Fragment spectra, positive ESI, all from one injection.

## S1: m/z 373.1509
strong (>30%): 355.1399 [C18H19N4O4+ (loss of H2O)]
medium (5-30%): 198.0660 [C11H8N3O+] 232.0709 [C11H10N3O3+] 260.0655 312.0852 327.1437
weak (<5%): 141.9051 213.0531 216.0771 221.1304 239.0341 309.1341 333.4018 373.1507 [C18H21N4O5+ (precursor)]
-> Ion C18H21N4O5+, likely [M+H]+ of C18H20N4O5; structure open. Likely class: Carboxylic acids and derivatives. Confidence 0.94. Retention 38.3 min.

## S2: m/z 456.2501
strong (>30%): 177.0656 [C9H9N2O2+] 178.0726
medium (5-30%): 188.9273 211.9998 337.3048 406.2122 [C24H28N3O3+ (loss of CH6O2)] 439.2234 [C25H31N2O5+ (loss of NH3)]
-> The ion is C25H34N3O5+. Confidence 0.99. Retention 38.6 min.

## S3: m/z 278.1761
strong (>30%): 260.1644 [C16H22NO2+ (loss of H2O)] 278.1750 [C16H24NO3+ (precursor)]
medium (5-30%): 91.8766 129.0537 139.9664 213.9225
-> The ion is C16H24NO3+. Confidence 0.98. Retention 39.0 min.
Structure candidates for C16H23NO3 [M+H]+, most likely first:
8% CC1CC2CC(=O)C3(O)CC4CN5CCCC23C5(C1)O4
3% CC1CC2C(=O)C(O)=C3CCCN4CCCC2(O)C34C1
89% other

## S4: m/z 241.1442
strong (>30%): 83.0862 [C6H11+] 97.1017 [C7H13+] 107.0858 [C8H11+] 125.0962 [C8H13O+] 241.1432 [C13H21O4+ (precursor)]
medium (5-30%): 55.0553 [C4H7+] 67.0548 [C5H7+] 69.0710 81.0706 [C6H9+] 83.0496 [C5H7O+] 91.0153 95.0863 [C7H11+] 96.9241 99.0444 [C5H7O2+] 109.1012 [C8H13+] 117.0548 [C5H9O3+] 127.0389 [C6H7O3+] 141.0539 [C7H9O3+] 143.0339 [C6H7O4+ (loss of C7H14)] 153.0546 [C8H9O3+ (loss of C5H12O)] 171.0651 [C8H11O4+ (loss of C5H10)] 187.1121 [C13H15O+ (loss of 3 H2O)]
-> The ion is C13H21O4+. Confidence 0.99. Retention 39.1 min.

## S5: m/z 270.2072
strong (>30%): 95.0862 [C7H11+] 110.0606 [C6H8NO+] 138.0909 [C8H12NO+] 175.1483 [C13H19+ (loss of C2H9NO3)] 234.1850 [C15H24NO+ (loss of 2 H2O)] 235.1694 [C15H23O2+ (loss of H2O + NH3)] 252.1956 [C15H26NO2+ (loss of H2O)]
medium (5-30%): 74.0973 [C4H12N+] 81.0704 [C6H9+] 111.0443 [C6H7O2+] 121.0649 [C8H9O+] 121.1012 [C9H13+] 125.0960 [C8H13O+] 135.1172 [C10H15+] 137.0599 [C8H9O2+] 137.1322 [C10H17+] 152.1069 [C9H14NO+] 164.1069 189.1638 [C14H21+ (loss of CH7NO3)] 199.1478 [C15H19+ (loss of H9NO3)] 217.1590 [C15H21O+ (loss of 2 H2O + NH3)] 253.1805 [C15H25O3+ (loss of NH3)]
-> The ion is C15H28NO3+. Confidence 1.00. Retention 39.4 min.

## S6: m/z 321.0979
strong (>30%): 233.0804 [C13H13O4+ (loss of C3H4O3)] 261.0757 [C14H13O5+ (loss of C2H4O2)]
medium (5-30%): 243.0652 [C14H11O4+ (loss of C2H6O3)]
weak (<5%): 56.0262 115.9318 163.9590 237.9702
-> Ion C16H17O7+, likely [M+H]+ of C16H16O7; structure open. Confidence 0.97. Retention 39.4 min.

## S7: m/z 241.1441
strong (>30%): 97.1017 [C7H13+] 107.0861 [C8H11+] 125.0964 [C8H13O+] 241.1431 [C13H21O4+ (precursor)]
medium (5-30%): 55.0552 [C4H7+] 71.0500 [C4H7O+] 81.0707 [C6H9+] 83.0498 [C5H7O+] 83.0862 [C6H11+] 91.8828 99.0444 [C5H7O2+] 109.0648 [C7H9O+] 109.1014 [C8H13+] 117.0547 [C5H9O3+] 121.1012 [C9H13+] 141.0538 [C7H9O3+] 143.0338 [C6H7O4+ (loss of C7H14)] 153.0549 [C8H9O3+ (loss of C5H12O)] 171.0652 [C8H11O4+ (loss of C5H10)] 195.1382 [C12H19O2+ (loss of CH2O2)] 205.1218 [C13H17O2+ (loss of 2 H2O)] 223.1328 [C13H19O3+ (loss of H2O)]
-> The ion is C13H21O4+. Confidence 0.99. Retention 39.5 min.

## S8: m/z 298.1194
strong (>30%): 256.1076 [C14H14N3O2+ (loss of C2H2O)] 284.1032 [C15H14N3O3+ (loss of CH2)]
medium (5-30%): 51.9306 58.9789 91.8780 116.8683 179.0604 [C12H7N2+] 194.9600 196.0868 [C12H10N3+] 239.0804 266.0941 298.1166 [C16H16N3O3+ (precursor)]
-> Ion C16H16N3O3+, likely [M+H]+ of C16H15N3O3; structure open. Confidence 0.98. Retention 39.9 min.
Structure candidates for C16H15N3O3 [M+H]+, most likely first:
16% COC(=O)c1cc2c([nH]c3ccccc32)c(CNC(C)=O)n1 (in silico)
10% COC(=O)c1cc2c([nH]c3ccc(NC(C)=O)cc32)c(C)n1
4% COC(=O)c1cc(C#CCNC(C)=O)c2cccc(N)c2n1
70% other

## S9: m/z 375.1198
strong (>30%): 134.0602 [C8H8NO+] 178.0500 [C9H8NO3+] 182.0449 [C8H8NO4+] 315.0977 [C16H15N2O5+ (loss of C2H4O2)]
medium (5-30%): 138.0551 [C7H8NO2+] 162.0550 [C9H8NO2+] 164.0346 [C8H6NO3+] 227.1190 [C14H15N2O+] 253.0970 [C15H13N2O2+] 271.1073 [C15H15N2O3+] 297.0860
weak (<5%): 51.9657 73.0678 102.9363 148.8208 160.0391 [C9H6NO2+] 181.2241
-> Ion C18H19N2O7+, likely [M+H]+ of C18H18N2O7; structure open. Confidence 0.78. Retention 39.9 min.

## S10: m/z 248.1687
strong (>30%): 184.1695 [C11H22NO+ (loss of CH4OS)]
medium (5-30%): 108.0481 [C3H10NOS+]
weak (<5%): 90.0378 123.1170 [C9H15+]
-> Ion C12H26NO2S+, likely [M+H]+ of C12H25NO2S; structure open. Likely class: Fatty Acyls. Confidence 0.97. Retention 40.6 min.

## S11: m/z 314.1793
strong (>30%): 134.0964 [C9H12N+] 174.0221 [C6H8NO3S+] 176.1433 [C12H18N+] 233.2137 [C16H27N+•] 314.1776 [C16H28NO3S+ (precursor)]
medium (5-30%): 50.9048 55.0780 120.0809 [C8H10N+] 148.1122 [C10H14N+] 190.1585 [C13H20N+] 212.0522 232.2055 [C16H26N+ (loss of H2O3S)]
-> Formula C16H27NO3S ([M+H]+), rings plus double bonds: 4. No structure assigned. Retention 40.8 min.

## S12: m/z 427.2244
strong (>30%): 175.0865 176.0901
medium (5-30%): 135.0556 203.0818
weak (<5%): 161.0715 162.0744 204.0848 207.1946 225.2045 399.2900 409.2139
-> Unassigned. Retention 41.8 min.

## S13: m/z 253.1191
strong (>30%): 69.0707 [C5H9+] 139.0502 [C6H7N2O2+] 207.1128 [C11H15N2O2+ (loss of CH2O2)]
medium (5-30%): 86.0968 [C5H12N+] 140.0340 [C6H6NO3+] 212.1473
weak (<5%): 105.0336 134.0604 149.0594 168.9707 189.1020 195.2513
-> Ion C12H17N2O4+, likely [M+H]+ of C12H16N2O4; structure open. Likely class: Carboxylic acids and derivatives. Confidence 0.99. Retention 42.7 min.
Structure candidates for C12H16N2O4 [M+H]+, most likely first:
44% CCC(C)C(NC(=O)c1ncccc1O)C(=O)O
4% CCC(C)C(NC(=O)c1ccc[nH]c1=O)C(=O)O
52% other

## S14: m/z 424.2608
strong (>30%): 316.1909 [C19H26NO3+]
medium (5-30%): 59.8906 77.9875 121.1606 132.9286 175.0860 [C10H11N2O+] 177.0659 [C9H9N2O2+] 248.7476 261.2000 293.9356 392.2332 [C24H30N3O2+ (loss of CH4O)] 424.2647 [C25H34N3O3+ (precursor)]
weak (<5%): 62.9227
-> The ion is C25H34N3O3+. Confidence 1.00. Retention 43.4 min.

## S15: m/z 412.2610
strong (>30%): 101.0602 [C5H9O2+] 366.2539 [C23H32N3O+ (loss of CH2O2)] 394.2485 [C24H32N3O2+ (loss of H2O)] 412.2592 [C24H34N3O3+ (precursor)]
medium (5-30%): 53.0155 73.0513 87.0448 [C4H7O2+] 91.8769 95.0857 [C7H11+] 146.1717 154.0707 156.9517 171.0791 [C10H9N3+•]
-> Ion C24H34N3O3+; neutral C24H33N3O3, RDBE 10; structure open. Retention 43.5 min.

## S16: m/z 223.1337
strong (>30%): 83.0499 [C5H7O+] 125.0963 [C8H13O+ (loss of C5H6O2)] 127.0392 [C6H7O3+ (loss of C7H12)] 153.0545 [C8H9O3+ (loss of C5H10)]
medium (5-30%): 55.0554 81.0707 [C6H9+] 95.0863 [C7H11+] 96.9728 97.0389 99.0447 [C5H7O2+] 107.0863 [C8H11+] 109.0654 [C7H9O+] 109.1017 [C8H13+] 112.9675 117.0550 [C5H9O3+] 132.8276 140.9617 149.0236 158.9726 186.2389 205.1225 [C13H17O2+ (loss of H2O)] 223.1324 [C13H19O3+ (precursor)]
-> The ion is C13H19O3+. Confidence 0.99. Retention 43.5 min.

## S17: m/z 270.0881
strong (>30%): 228.0765 [C12H10N3O2+ (loss of C2H2O)] 229.0605 [C12H9N2O3+ (loss of C2H3N)] 238.0606 [C13H8N3O2+ (loss of CH4O)] 256.0714 [C13H10N3O3+ (loss of CH2)]
weak (<5%): 73.9151 210.0659 [C12H8N3O+ (loss of C2H4O2)]
-> The ion is C14H12N3O3+. Confidence 1.00. Retention 43.8 min.

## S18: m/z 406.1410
strong (>30%): 263.0815 [C16H11N2O2+] 281.0919 [C16H13N2O3+] 309.0867 [C17H13N2O4+ (loss of C5H7NO)]
medium (5-30%): 57.0665 63.0069 [CH3O3+] 91.8774 247.0864 [C16H11N2O+] 265.1972 291.0766 [C17H11N2O3+] 388.1293 [C22H18N3O4+ (loss of H2O)] 406.1386 [C22H20N3O5+ (precursor)]
-> Ion C22H20N3O5+, likely [M+H]+ of C22H19N3O5; structure open. Confidence 0.95. Retention 44.0 min.
Structure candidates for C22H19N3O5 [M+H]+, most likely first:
21% O=C(O)C1CCCN1C(=O)c1cc2c([nH]c3ccccc32)c(-c2ccc(CO)o2)n1 (in silico)
79% other

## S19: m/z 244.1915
strong (>30%): 226.1801 [C13H24NO2+ (loss of H2O)]
medium (5-30%): 81.0707 [C6H9+] 83.0861 [C6H11+] 95.0860 [C7H11+] 107.0860 [C8H11+] 163.1482 [C12H19+ (loss of CH7NO3)] 180.1746 [C12H22N+ (loss of CH2O2 + H2O)] 181.1581 [C12H21O+ (loss of CH5NO2)] 198.1849 [C12H24NO+ (loss of CH2O2)] 199.0920 208.1692 [C13H22NO+ (loss of 2 H2O)]
weak (<5%): 67.0550 97.0652 97.1016 [C7H13+] 109.1011 121.1012 131.0852 173.1324 190.1596 209.1543 227.1628
-> Ion C13H26NO3+, likely [M+H]+ of C13H25NO3; structure open. Confidence 0.99. Retention 44.8 min.
Structure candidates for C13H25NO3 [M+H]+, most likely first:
21% 13-amino-13-oxotridecanoic acid, NC(=O)CCCCCCCCCCCC(=O)O (in silico)
79% other

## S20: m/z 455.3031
strong (>30%): 206.0924 [C10H12N3O2+] 437.2917 [C26H37N4O2+ (loss of H2O)] 455.3016 [C26H39N4O3+ (precursor)]
medium (5-30%): 196.2052 204.1131 [C11H14N3O+] 205.0963 206.1894 224.2010 [C14H26NO+] 232.1079 [C12H14N3O2+] 347.2323 [C20H31N2O3+] 376.2390 [C24H30N3O+ (loss of C2H9NO2)] 394.2488 [C24H32N3O2+ (loss of C2H7NO)] 438.2754 [C26H36N3O3+ (loss of NH3)]
weak (<5%): 91.8833 218.0930 231.0999 233.1900 234.1850 248.2003 329.2216 366.2510 409.2962
-> The ion is C26H39N4O3+. Confidence 0.90. Retention 45.3 min.

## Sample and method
Source: Streptomyces coelicolor
MS platform: Diones UltiMate 3000
Preparation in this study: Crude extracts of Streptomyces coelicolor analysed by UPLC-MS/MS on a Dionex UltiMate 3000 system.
Project: Streptomyces data August 2019
